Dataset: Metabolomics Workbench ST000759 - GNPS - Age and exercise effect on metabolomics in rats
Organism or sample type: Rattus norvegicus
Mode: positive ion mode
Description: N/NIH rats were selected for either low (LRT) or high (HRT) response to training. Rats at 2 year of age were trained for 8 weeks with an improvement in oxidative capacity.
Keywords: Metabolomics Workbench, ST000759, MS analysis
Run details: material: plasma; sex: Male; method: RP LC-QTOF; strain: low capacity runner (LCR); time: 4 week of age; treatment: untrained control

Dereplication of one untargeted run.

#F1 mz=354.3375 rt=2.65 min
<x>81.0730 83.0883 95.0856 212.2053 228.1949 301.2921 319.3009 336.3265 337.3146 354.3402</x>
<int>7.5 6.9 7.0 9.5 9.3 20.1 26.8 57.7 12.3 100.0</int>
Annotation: The ion is C22H44NO2+.
Fragment ions: 354.3402 = C22H44NO2+ precursor | 336.3265 = C22H42NO+ (H2O lost) | 319.3009 = C22H39O+ (H2O + NH3 lost) | 301.2921 = C22H37+ (2 H2O + NH3 lost) | 228.1949 = C13H26NO2+ (C9H18 lost) | 95.0856 = C7H11+

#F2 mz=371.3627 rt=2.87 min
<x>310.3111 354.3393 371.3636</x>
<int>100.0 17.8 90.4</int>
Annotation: Likely formula C22H46N2O2 ([M+H]+, ion C22H47N2O2+).
Fragment ions: 371.3636 = C22H47N2O2+ precursor | 354.3393 = C22H44NO2+ (NH3 lost) | 310.3111 = C20H40NO+ (C2H7NO lost)
Ranked candidates for C22H46N2O2 [M+H]+: N-[2-(2-hydroxyethylamino)ethyl]octadecanamide, CCCCCCCCCCCCCCCCCC(=O)NCCNCCO: 0.49 | not listed: 0.51

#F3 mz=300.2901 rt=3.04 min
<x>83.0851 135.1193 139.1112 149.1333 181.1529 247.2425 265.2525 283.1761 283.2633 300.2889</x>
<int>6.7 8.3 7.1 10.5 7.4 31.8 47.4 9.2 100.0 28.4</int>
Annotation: The ion is C18H38NO2+.
Fragment ions: 300.2889 = C18H38NO2+ precursor | 283.2633 = C18H35O2+ (NH3 lost) | 265.2525 = C18H33O+ (H2O + NH3 lost) | 247.2425 = C18H31+ (2 H2O + NH3 lost) | 149.1333 = C11H17+ (C7H21NO2 lost) | 139.1112 = C9H15O+ (C9H23NO lost) | 83.0851 = C6H11+

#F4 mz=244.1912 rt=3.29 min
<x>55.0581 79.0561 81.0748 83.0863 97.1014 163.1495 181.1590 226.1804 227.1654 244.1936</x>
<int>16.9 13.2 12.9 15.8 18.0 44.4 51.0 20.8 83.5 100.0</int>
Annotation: The ion is C13H26NO3+.
Fragment ions: 244.1936 = C13H26NO3+ precursor | 227.1654 = C13H23O3+ (NH3 lost) | 226.1804 = C13H24NO2+ (H2O lost) | 181.1590 = C12H21O+ (CH5NO2 lost) | 163.1495 = C12H19+ (CH7NO3 lost) | 97.1014 = C7H13+ (C6H13NO3 lost) | 83.0863 = C6H11+ (C7H15NO3 lost)
Ranked candidates for C13H25NO3 [M+H]+: 13-amino-13-oxotridecanoic acid, NC(=O)CCCCCCCCCCCC(=O)O (in silico): 0.11 | not listed: 0.89

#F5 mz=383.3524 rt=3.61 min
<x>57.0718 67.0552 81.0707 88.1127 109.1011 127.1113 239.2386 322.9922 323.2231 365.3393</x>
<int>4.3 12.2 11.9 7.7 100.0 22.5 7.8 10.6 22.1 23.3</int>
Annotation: The ion is C24H47O3+.
Fragment ions: 365.3393 = C24H45O2+ (H2O lost) | 239.2386 = C16H31O+ (C8H16O2 lost) | 127.1113 = C8H15O+ | 109.1011 = C8H13+ | 81.0707 = C6H9+ | 67.0552 = C5H7+

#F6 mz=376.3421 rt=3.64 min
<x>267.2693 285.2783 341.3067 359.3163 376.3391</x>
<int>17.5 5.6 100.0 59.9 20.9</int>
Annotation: Likely formula C21H42O4 ([M+NH4]+, ion C21H46NO4+).
Fragment ions: 376.3391 = C21H46NO4+ precursor | 359.3163 = C21H43O4+ (NH3 lost) | 341.3067 = C21H41O3+ (H2O + NH3 lost) | 285.2783 = C18H37O2+ (C3H9NO2 lost) | 267.2693 = C18H35O+ (C3H11NO3 lost)

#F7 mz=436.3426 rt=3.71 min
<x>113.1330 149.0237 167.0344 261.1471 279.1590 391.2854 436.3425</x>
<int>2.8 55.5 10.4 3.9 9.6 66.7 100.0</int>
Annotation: Likely formula C26H42O4 ([M+NH4]+, ion C26H46NO4+).
Fragment ions: 436.3425 = C26H46NO4+ precursor | 391.2854 = C24H39O4+ (C2H7N lost) | 279.1590 = C16H23O4+ (C10H23N lost) | 167.0344 = C8H7O4+ | 149.0237 = C8H5O3+ | 113.1330 = C8H17+

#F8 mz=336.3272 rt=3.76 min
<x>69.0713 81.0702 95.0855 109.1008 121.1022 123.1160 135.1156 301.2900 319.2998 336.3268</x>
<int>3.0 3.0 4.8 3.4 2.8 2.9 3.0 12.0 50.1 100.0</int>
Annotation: The ion is C22H42NO+.
Fragment ions: 336.3268 = C22H42NO+ precursor | 319.2998 = C22H39O+ (NH3 lost) | 301.2900 = C22H37+ (H2O + NH3 lost) | 123.1160 = C9H15+ | 121.1022 = C9H13+ | 109.1008 = C8H13+ | 95.0855 = C7H11+ | 81.0702 = C6H9+ | 69.0713 = C5H9+

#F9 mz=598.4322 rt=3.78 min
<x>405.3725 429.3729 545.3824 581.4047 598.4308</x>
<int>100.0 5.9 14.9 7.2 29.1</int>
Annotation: Likely formula C33H56O8 ([M+NH4]+, ion C33H60NO8+).
Fragment ions: 598.4308 = C33H60NO8+ precursor | 581.4047 = C33H57O8+ (NH3 lost) | 545.3824 = C33H53O6+ (2 H2O + NH3 lost) | 429.3729 = C29H49O2+ (C4H11NO6 lost) | 405.3725 = C27H49O2+ (C6H11NO6 lost)
Ranked candidates for C33H56O8 [M+NH4]+: CCCCCCCCCCCCCCCCCCCCCc1cc(O)cc(OC2OC(C(=O)O)C(O)C(O)C2O)c1 (in silico): 0.21 | not listed: 0.79

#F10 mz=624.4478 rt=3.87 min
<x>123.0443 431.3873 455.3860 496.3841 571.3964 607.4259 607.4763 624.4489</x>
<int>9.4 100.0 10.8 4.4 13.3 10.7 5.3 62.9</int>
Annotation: Likely formula C35H58O8 ([M+NH4]+, ion C35H62NO8+).
Fragment ions: 624.4489 = C35H62NO8+ precursor | 607.4259 = C35H59O8+ (NH3 lost) | 571.3964 = C35H55O6+ (2 H2O + NH3 lost) | 496.3841 = C25H54NO8+ (C10H8 lost) | 455.3860 = C31H51O2+ (C4H11NO6 lost) | 431.3873 = C29H51O2+ (C6H11NO6 lost) | 123.0443 = C7H7O2+
Ranked candidates for C35H58O8 [M+NH4]+: CCCCCCCCCCCCCCCCCCCCCC=Cc1cc(O)cc(OC2OC(C(=O)O)C(O)C(O)C2O)c1 (in silico): 0.21 | not listed: 0.79

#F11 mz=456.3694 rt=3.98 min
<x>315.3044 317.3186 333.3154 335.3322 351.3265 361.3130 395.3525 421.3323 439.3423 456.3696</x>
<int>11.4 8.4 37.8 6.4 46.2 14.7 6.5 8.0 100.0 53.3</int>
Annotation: Likely formula C26H46O5 ([M+NH4]+, ion C26H50NO5+).
Fragment ions: 456.3696 = C26H50NO5+ precursor | 439.3423 = C26H47O5+ (NH3 lost) | 421.3323 = C26H45O4+ (H2O + NH3 lost) | 395.3525 = C25H47O3+ (CH3NO2 lost) | 361.3130 = C24H41O2+ (C2H9NO3 lost) | 351.3265 = C23H43O2+ (C3H7NO3 lost) | 335.3322 = C23H43O+ (C3H7NO4 lost) | 333.3154 = C23H41O+ (C3H9NO4 lost) | 317.3186 = C23H41+ (C3H9NO5 lost) | 315.3044 = C23H39+ (C3H11NO5 lost)
Ranked candidates for C26H46O5 [M+NH4]+: CCCCCCCCCCCCCCCCCC=C1CC(CO)(COC(C)=O)OC1=O: 0.46 | not listed: 0.54

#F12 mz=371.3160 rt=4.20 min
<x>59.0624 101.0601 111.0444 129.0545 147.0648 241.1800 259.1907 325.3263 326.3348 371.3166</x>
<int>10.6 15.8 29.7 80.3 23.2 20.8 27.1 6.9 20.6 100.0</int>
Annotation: [M+H]+ of C22H42O4. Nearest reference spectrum Di(2-ethylhexyl) adipate, CCCCC(CC)COC(=O)CCCCC(=O)OCC(CC)CCCC; the fit is partial, so an isomer is as likely.
Fragment ions: 371.3166 = C22H43O4+ precursor | 259.1907 = C14H27O4+ (C8H16 lost) | 241.1800 = C14H25O3+ (C8H18O lost) | 147.0648 = C6H11O4+ | 129.0545 = C6H9O3+ | 111.0444 = C6H7O2+ | 101.0601 = C5H9O2+
